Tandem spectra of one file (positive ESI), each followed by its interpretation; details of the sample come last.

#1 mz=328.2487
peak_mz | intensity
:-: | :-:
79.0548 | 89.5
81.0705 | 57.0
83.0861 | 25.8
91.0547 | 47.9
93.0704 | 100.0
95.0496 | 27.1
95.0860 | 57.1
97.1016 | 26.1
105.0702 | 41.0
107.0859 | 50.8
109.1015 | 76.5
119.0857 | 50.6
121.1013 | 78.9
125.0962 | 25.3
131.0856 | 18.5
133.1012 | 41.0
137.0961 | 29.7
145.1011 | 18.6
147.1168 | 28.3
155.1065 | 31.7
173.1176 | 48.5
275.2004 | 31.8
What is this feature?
Composition C18H34NO4+; not identified further. tR 7.7 min.
Fragment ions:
- 275.2004 C18H27O2+
- 173.1176 C9H17O3+
- 155.1065 C9H15O2+
- 147.1168 C11H15+
- 145.1011 C11H13+
- 137.0961 C9H13O+
- 133.1012 C10H13+
- 131.0856 C10H11+
- 125.0962 C8H13O+
- 121.1013 C9H13+
- 119.0857 C9H11+
- 109.1015 C8H13+
- 107.0859 C8H11+
- 105.0702 C8H9+
- 97.1016 C7H13+
- 95.0860 C7H11+
- 95.0496 C6H7O+
- 93.0704 C7H9+
- 91.0547 C7H7+
- 83.0861 C6H11+
- 81.0705 C6H9+
- 79.0548 C6H7+

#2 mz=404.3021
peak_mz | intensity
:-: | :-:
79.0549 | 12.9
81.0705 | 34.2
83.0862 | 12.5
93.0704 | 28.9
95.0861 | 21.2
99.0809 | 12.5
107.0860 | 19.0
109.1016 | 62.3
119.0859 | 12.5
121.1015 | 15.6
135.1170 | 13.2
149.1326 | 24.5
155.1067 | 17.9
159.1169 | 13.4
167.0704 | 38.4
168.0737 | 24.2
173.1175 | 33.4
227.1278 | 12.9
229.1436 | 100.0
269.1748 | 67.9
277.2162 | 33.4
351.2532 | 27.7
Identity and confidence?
Ion C21H42NO6+, likely [M+NH4]+ of C21H38O6; structure open. tR 7.7 min.
Fragment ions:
- 351.2532 C21H35O4+
- 277.2162 C18H29O2+
- 229.1436 C12H21O4+
- 173.1175 C9H17O3+
- 167.0704 C9H11O3+
- 159.1169 C12H15+
- 155.1067 C9H15O2+
- 149.1326 C11H17+
- 135.1170 C10H15+
- 121.1015 C9H13+
- 119.0859 C9H11+
- 109.1016 C8H13+
- 107.0860 C8H11+
- 99.0809 C6H11O+
- 95.0861 C7H11+
- 93.0704 C7H9+
- 83.0862 C6H11+
- 81.0705 C6H9+
- 79.0549 C6H7+

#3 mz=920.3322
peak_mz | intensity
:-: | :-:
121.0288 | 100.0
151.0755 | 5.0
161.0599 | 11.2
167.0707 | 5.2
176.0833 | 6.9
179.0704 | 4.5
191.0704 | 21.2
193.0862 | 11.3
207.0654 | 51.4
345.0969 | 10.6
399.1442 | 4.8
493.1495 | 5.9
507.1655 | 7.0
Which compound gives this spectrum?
Unknown. tR 7.7 min.

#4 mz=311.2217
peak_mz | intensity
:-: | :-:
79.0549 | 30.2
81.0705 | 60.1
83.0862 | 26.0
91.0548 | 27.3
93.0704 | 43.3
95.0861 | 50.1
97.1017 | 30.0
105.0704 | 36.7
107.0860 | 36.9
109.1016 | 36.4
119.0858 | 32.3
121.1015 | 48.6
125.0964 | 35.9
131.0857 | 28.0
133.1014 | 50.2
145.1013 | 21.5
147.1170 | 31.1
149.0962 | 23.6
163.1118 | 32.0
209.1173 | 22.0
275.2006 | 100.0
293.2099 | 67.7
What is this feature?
Composition C18H31O4+; not identified further. tR 7.7 min.
Fragment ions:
- 275.2006 C18H27O2+
- 209.1173 C12H17O3+
- 163.1118 C11H15O+
- 149.0962 C10H13O+
- 147.1170 C11H15+
- 145.1013 C11H13+
- 133.1014 C10H13+
- 131.0857 C10H11+
- 125.0964 C8H13O+
- 121.1015 C9H13+
- 119.0858 C9H11+
- 109.1016 C8H13+
- 107.0860 C8H11+
- 105.0704 C8H9+
- 97.1017 C7H13+
- 95.0861 C7H11+
- 93.0704 C7H9+
- 91.0548 C7H7+
- 83.0862 C6H11+
- 81.0705 C6H9+
- 79.0549 C6H7+

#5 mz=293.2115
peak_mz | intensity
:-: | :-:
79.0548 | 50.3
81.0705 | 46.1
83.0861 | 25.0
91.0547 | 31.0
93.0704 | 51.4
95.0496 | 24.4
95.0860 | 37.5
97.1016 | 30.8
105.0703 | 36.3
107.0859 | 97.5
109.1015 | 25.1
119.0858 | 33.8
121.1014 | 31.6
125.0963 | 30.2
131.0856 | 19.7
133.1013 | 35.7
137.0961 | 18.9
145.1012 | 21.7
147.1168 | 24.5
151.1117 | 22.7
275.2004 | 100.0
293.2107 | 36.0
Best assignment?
Composition C18H29O3+; not identified further. tR 7.7 min.
Fragment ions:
- 293.2107 C18H29O3+ precursor
- 275.2004 C18H27O2+
- 151.1117 C10H15O+
- 147.1168 C11H15+
- 145.1012 C11H13+
- 137.0961 C9H13O+
- 133.1013 C10H13+
- 131.0856 C10H11+
- 125.0963 C8H13O+
- 121.1014 C9H13+
- 119.0858 C9H11+
- 109.1015 C8H13+
- 107.0859 C8H11+
- 105.0703 C8H9+
- 97.1016 C7H13+
- 95.0860 C7H11+
- 95.0496 C6H7O+
- 93.0704 C7H9+
- 91.0547 C7H7+
- 83.0861 C6H11+
- 81.0705 C6H9+
- 79.0548 C6H7+

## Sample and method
Organism or sample type: Mus musculus
Acquired on: Q Exactive
Study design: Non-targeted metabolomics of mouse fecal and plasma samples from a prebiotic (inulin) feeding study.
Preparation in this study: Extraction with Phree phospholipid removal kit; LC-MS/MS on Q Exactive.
Treatment: inulin prebiotic
Extract: Phree phospholipid removal kit
Title: Plasma and Fecal Samples
Tags: metabolomics, plasma
